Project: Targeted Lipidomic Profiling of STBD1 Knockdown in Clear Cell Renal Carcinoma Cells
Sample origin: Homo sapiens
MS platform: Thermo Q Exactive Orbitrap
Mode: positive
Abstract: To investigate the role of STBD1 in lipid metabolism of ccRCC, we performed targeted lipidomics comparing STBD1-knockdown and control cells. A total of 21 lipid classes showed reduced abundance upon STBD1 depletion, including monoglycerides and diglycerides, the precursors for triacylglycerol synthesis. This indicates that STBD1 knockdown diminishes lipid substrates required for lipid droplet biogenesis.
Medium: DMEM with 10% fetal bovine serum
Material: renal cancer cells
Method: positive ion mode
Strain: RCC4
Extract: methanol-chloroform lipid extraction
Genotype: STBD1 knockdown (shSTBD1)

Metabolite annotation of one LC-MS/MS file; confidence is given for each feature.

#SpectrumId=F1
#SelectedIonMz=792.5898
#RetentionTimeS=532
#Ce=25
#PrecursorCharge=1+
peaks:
[86.0971, 5.7] <C5H12N+>, [184.0735, 100.0] <C5H15NO4P+>, [651.5347, 7.5] <C36H76O7P+>
$$$$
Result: Level 3: PC O-38:6 | C46H82NO7P | [M+H]+.

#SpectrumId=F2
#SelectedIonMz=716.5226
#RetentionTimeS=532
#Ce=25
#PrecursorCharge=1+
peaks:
[81.0706, 4.9] <C6H9+>, [95.0861, 5.0] <C7H11+>, [146.9819, 19.0], [184.0735, 100.0] <C5H15NO4P+>
[575.5038, 44.9], [592.5294, 9.9]
$$$$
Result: Ion formula C39H75NO8P+; adduct and structure open. Likely class: Glycerophospholipids.

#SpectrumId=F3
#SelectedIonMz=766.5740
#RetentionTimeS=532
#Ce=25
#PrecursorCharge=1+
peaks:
[86.0971, 4.4] <C5H12N+>, [184.0735, 100.0] <C5H15NO4P+>, [339.2895, 12.4], [625.5196, 20.9] <C34H74O7P+>
$$$$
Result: Ion formula C44H81NO7P+; adduct and structure open.

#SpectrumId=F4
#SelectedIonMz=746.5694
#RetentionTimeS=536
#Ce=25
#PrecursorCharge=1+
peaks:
[86.0971, 4.1] <C5H12N+>, [184.0735, 100.0] <C5H15NO4P+>
$$$$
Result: Likely formula C41H80NO8P ([M+H]+, ion C41H81NO8P+). Likely class: Glycerophospholipids.

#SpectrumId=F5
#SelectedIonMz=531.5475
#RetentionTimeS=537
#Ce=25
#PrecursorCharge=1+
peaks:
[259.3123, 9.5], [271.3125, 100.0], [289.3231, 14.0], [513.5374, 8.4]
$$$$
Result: No annotation.

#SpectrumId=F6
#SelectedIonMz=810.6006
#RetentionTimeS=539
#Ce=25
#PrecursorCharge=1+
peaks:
[86.0971, 4.4] <C5H12N+>, [184.0735, 100.0] <C5H15NO4P+>
$$$$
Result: Likely formula C46H84NO8P ([M+H]+, ion C46H85NO8P+). Likely class: Glycerophospholipids.

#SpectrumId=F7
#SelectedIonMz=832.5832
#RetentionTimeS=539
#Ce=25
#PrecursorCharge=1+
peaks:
[86.0971, 38.4] <C5H12N+>, [146.9819, 100.0] <C2H5NaO4P+>, [184.0735, 16.5], [627.5349, 22.8] <C39H72NaO4+>
[649.5166, 98.0], [773.5087, 43.8], [832.5820, 43.5] <precursor>
$$$$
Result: Likely formula C46H84NO8P ([M+Na]+, ion C46H84NNaO8P+). Likely class: Glycerophospholipids.

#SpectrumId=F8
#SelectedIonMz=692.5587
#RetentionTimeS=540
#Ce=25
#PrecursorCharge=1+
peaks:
[184.0734, 100.0] <C5H15NO4P+>
$$$$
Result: Lipid PC O-30:0 (C38H78NO7P, [M+H]+); chains and positions are not fixed.

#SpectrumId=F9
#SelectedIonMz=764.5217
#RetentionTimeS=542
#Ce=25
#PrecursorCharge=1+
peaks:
[81.0706, 5.5] <C6H9+>, [86.0970, 4.7] <C5H12N+>, [95.0862, 6.4] <C7H11+>, [184.0735, 100.0]
[341.3052, 26.5], [625.5192, 44.4]
$$$$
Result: Ion formula C41H76NNaO8P+; adduct and structure open. This ion alone may not settle the call.

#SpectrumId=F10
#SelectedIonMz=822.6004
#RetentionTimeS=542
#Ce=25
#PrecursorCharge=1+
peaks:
[86.0971, 5.6] <C5H12N+>, [184.0735, 100.0] <C5H15NO4P+>
$$$$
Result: Ion formula C47H85NO8P+; adduct and structure open.

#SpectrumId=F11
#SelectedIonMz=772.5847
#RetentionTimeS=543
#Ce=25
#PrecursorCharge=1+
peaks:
[86.0971, 4.2] <C5H12N+>, [184.0735, 100.0] <C5H15NO4P+>
$$$$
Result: Likely formula C43H82NO8P ([M+H]+, ion C43H83NO8P+). Likely class: Glycerophospholipids.

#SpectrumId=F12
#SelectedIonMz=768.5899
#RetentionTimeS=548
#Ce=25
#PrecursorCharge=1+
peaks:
[86.0971, 5.1] <C5H12N+>, [184.0735, 100.0] <C5H15NO4P+>
$$$$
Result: Ion formula C44H83NO7P+; adduct and structure open. Likely class: Glycerophospholipids.

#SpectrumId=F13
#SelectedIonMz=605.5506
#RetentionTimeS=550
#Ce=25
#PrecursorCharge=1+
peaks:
[81.0706, 26.0] <C6H9+>, [83.0862, 20.3] <C6H11+>, [85.1019, 16.7] <C6H13+>, [95.0861, 35.9] <C7H11+>
[97.1017, 22.4] <C7H13+>, [109.1016, 21.6] <C8H13+>, [111.1172, 10.2] <C8H15+>, [123.1173, 9.3] <C9H15+>
[265.2523, 11.2], [605.5508, 100.0] <precursor>
$$$$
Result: Ion formula C39H73O4+; adduct and structure open.

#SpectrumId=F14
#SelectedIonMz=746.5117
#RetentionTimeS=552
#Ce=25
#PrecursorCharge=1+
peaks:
[120.9664, 4.3], [164.0084, 6.2] <C2H8NNaO4P+>, [184.0735, 100.0], [703.4672, 6.8]
$$$$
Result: Ion formula C41H74NNaO7P+; adduct and structure open. Likely class: Glycerophospholipids. This ion alone may not settle the call.

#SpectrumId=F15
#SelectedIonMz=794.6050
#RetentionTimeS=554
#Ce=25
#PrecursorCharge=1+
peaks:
[86.0971, 5.0] <C5H12N+>, [184.0735, 100.0] <C5H15NO4P+>
$$$$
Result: Likely formula C46H84NO7P ([M+H]+, ion C46H85NO7P+). Likely class: Glycerophospholipids.

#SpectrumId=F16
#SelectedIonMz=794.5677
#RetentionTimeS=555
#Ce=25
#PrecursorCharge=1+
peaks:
[86.0971, 4.8] <C5H12N+>, [184.0735, 100.0]
$$$$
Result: Ion formula C43H82NNaO8P+; adduct and structure open. Likely class: Glycerophospholipids. This ion alone may not settle the call.

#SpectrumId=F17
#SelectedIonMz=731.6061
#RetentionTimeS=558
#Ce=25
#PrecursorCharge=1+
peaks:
[86.0971, 4.0] <C5H12N+>, [184.0735, 100.0] <C5H15NO4P+>, [590.5228, 7.3]
$$$$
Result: Lipid: SM 36:1;O2 (C41H83N2O6P, [M+H]+).

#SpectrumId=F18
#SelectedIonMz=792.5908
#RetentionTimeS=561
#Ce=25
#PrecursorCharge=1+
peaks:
[86.0971, 9.0] <C5H12N+>, [146.9818, 6.6], [184.0735, 100.0] <C5H15NO4P+>, [733.5119, 8.9]
[792.5900, 7.3] <precursor>
$$$$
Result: Lipid PC O-38:6 (C46H82NO7P, [M+H]+); chains and positions are not fixed.

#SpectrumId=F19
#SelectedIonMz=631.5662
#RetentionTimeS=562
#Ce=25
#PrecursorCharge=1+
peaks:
[81.0706, 33.2] <C6H9+>, [83.0863, 16.3] <C6H11+>, [85.1019, 12.7] <C6H13+>, [95.0861, 42.4] <C7H11+>
[97.1017, 14.7] <C7H13+>, [109.1017, 23.1] <C8H13+>, [121.1013, 9.4] <C9H13+>, [123.1172, 12.5] <C9H15+>
[291.2687, 10.1] <C20H35O+>, [631.5664, 100.0] <precursor>
$$$$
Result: Likely formula C41H76O5 ([M+H-H2O]+, ion C41H75O4+). Likely class: Glycerolipids.

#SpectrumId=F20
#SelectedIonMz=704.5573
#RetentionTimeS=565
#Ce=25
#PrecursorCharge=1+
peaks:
[184.0735, 100.0] <C5H15NO4P+>
$$$$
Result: Lipid PC O-31:1 (C39H78NO7P, [M+H]+); chains and positions are not fixed.

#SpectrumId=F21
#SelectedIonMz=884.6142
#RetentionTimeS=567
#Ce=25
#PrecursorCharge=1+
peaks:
[77.9498, 7.4], [86.0971, 43.9] <C5H12N+>, [146.9819, 89.8] <C2H5NaO4P+>, [184.0742, 4.2]
[679.5682, 18.1], [701.5482, 100.0] <C38H79NaO7P+>, [825.5413, 49.2], [884.6170, 37.8] <precursor>
$$$$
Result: Likely formula C50H88NO8P ([M+Na]+, ion C50H88NNaO8P+).

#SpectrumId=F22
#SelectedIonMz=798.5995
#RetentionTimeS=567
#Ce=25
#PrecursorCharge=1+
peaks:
[86.0971, 10.9] <C5H12N+>, [162.9558, 17.1], [184.0735, 100.0] <C5H15NO4P+>, [739.4678, 9.7]
$$$$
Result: Ion formula C45H85NO8P+; adduct and structure open.

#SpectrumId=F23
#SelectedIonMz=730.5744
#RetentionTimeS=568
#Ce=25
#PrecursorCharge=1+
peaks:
[86.0971, 4.0] <C5H12N+>, [184.0735, 100.0] <C5H15NO4P+>, [589.5195, 13.1]
$$$$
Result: Ion formula C41H81NO7P+; adduct and structure open.

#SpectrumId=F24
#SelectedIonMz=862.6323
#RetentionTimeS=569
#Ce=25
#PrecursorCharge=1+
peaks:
[86.0971, 4.8] <C5H12N+>, [184.0735, 100.0] <C5H15NO4P+>
$$$$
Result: Likely formula C50H88NO8P ([M+H]+, ion C50H89NO8P+). Likely class: Glycerophospholipids.

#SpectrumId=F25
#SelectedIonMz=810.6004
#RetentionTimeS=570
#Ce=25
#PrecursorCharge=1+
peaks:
[86.0971, 4.6] <C5H12N+>, [184.0735, 100.0] <C5H15NO4P+>
$$$$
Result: Likely formula C46H84NO8P ([M+H]+, ion C46H85NO8P+). Likely class: Glycerophospholipids.

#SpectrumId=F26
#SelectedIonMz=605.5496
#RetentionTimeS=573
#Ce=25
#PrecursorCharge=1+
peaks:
[81.0706, 25.0] <C6H9+>, [83.0862, 23.2] <C6H11+>, [85.1019, 16.6] <C6H13+>, [95.0861, 38.0] <C7H11+>
[97.1017, 21.1] <C7H13+>, [109.1017, 21.5] <C8H13+>, [111.1172, 11.1] <C8H15+>, [121.1015, 11.2] <C9H13+>
[123.1172, 10.9] <C9H15+>, [605.5508, 100.0] <precursor>
$$$$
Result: Ion formula C39H73O4+; adduct and structure open. Likely class: Glycerolipids.

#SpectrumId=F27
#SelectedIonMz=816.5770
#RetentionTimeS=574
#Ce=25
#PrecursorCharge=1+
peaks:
[81.0705, 6.1] <C6H9+>, [86.0972, 24.4] <C5H12N+>, [95.0861, 7.9] <C7H11+>, [97.1019, 6.9] <C7H13+>
[109.1016, 5.3] <C8H13+>, [146.9815, 8.5], [184.0731, 8.3], [631.5660, 58.0]
[633.5425, 100.0], [757.5307, 39.8] <C41H76NO9P+•>
$$$$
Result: Likely formula C44H82NO10P ([M+H]+, ion C44H83NO10P+). Likely class: Glycerophospholipids.

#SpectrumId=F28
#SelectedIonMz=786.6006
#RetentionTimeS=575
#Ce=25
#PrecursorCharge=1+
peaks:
[184.0734, 100.0] <C5H15NO4P+>
$$$$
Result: Ion formula C44H85NO8P+; adduct and structure open. Likely class: Glycerophospholipids.

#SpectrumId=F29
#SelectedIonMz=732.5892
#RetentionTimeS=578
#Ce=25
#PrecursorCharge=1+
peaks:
[86.0971, 4.1] <C5H12N+>, [184.0735, 100.0] <C5H15NO4P+>
$$$$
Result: Likely formula C41H82NO7P ([M+H]+, ion C41H83NO7P+).

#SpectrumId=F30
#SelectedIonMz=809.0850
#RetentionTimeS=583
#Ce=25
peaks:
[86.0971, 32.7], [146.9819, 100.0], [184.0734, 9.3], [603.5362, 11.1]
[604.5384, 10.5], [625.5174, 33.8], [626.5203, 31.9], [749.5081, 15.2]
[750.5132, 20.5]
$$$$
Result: Unknown.

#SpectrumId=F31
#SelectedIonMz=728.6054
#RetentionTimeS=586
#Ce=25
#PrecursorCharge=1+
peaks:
[252.2690, 8.5] <C17H34N+>, [264.2687, 100.0], [282.2795, 10.5], [363.2891, 7.0]
[364.2953, 10.3], [365.3004, 5.8], [530.5293, 8.3], [548.5408, 14.0]
[710.5930, 7.2]
$$$$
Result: Head-group and chain ions give hexosylceramide: HexCer 18:1;O2/18:0, C42H81NO8, [M+H]+. Double-bond positions are not determined.

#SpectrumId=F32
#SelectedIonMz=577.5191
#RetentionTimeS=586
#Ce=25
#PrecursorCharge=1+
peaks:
[81.0706, 26.6] <C6H9+>, [83.0863, 24.7] <C6H11+>, [85.1019, 16.9] <C6H13+>, [95.0861, 35.6] <C7H11+>
[97.1018, 18.7] <C7H13+>, [109.1016, 22.4] <C8H13+>, [121.1015, 10.6] <C9H13+>, [135.1170, 11.5] <C10H15+>
[265.2528, 11.6], [577.5198, 100.0] <precursor>
$$$$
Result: Ion formula C37H69O4+; adduct and structure open. Likely class: Glycerolipids.

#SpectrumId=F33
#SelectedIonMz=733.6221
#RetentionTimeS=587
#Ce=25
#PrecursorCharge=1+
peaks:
[184.0735, 100.0] <C5H15NO4P+>, [185.0770, 4.5]
$$$$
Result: Lipid: SM 36:0;O2 (C41H85N2O6P, [M+H]+).

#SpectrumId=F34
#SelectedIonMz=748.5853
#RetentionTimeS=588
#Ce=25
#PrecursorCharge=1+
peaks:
[86.0971, 4.3] <C5H12N+>, [184.0735, 100.0] <C5H15NO4P+>
$$$$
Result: Likely formula C41H82NO8P ([M+H]+, ion C41H83NO8P+). Likely class: Glycerophospholipids.

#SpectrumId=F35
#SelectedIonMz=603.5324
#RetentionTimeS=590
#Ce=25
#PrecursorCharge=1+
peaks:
[81.0706, 29.8] <C6H9+>, [83.0863, 29.4] <C6H11+>, [95.0861, 41.1] <C7H11+>, [97.1017, 24.5] <C7H13+>
[109.1016, 23.2] <C8H13+>, [111.1173, 11.8] <C8H15+>, [121.1015, 20.5] <C9H13+>, [135.1170, 20.0] <C10H15+>
[265.2527, 24.3], [603.5352, 100.0] <precursor>
$$$$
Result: Ion formula C39H71O4+; adduct and structure open. Likely class: Glycerolipids.

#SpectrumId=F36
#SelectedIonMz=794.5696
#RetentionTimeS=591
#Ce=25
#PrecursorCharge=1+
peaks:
[81.0706, 8.5] <C6H9+>, [86.0971, 4.9] <C5H12N+>, [91.0548, 6.3] <C7H7+>, [93.0704, 5.3] <C7H9+>
[95.0861, 10.8] <C7H11+>, [109.1016, 5.5] <C8H13+>, [131.0859, 5.3] <C10H11+>, [184.0735, 100.0] <C5H15NO4P+>
[367.3214, 5.9] <C23H43O3+>, [653.5507, 85.1]
$$$$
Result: Ion formula C45H81NO8P+; adduct and structure open. Likely class: Glycerophospholipids.

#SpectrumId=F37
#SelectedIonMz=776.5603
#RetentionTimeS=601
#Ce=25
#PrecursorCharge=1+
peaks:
[79.0550, 9.5] <C6H7+>, [81.0706, 11.3] <C6H9+>, [91.0548, 9.6] <C7H7+>, [93.0705, 12.2] <C7H9+>
[95.0861, 8.3] <C7H11+>, [184.0735, 76.0] <C5H15NO4P+>, [185.0770, 19.2], [294.3156, 11.1]
[385.2738, 100.0] <C18H42O6P+>, [392.2924, 30.8]
$$$$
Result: Ion formula C45H79NO7P+; adduct and structure open. Likely class: Glycerophospholipids.

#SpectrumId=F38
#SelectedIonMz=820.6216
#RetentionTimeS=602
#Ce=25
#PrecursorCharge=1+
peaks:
[86.0971, 5.5] <C5H12N+>, [184.0734, 100.0] <C5H15NO4P+>
$$$$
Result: ether phosphatidylcholine; PC O-40:6; C48H86NO7P; [M+H]+.
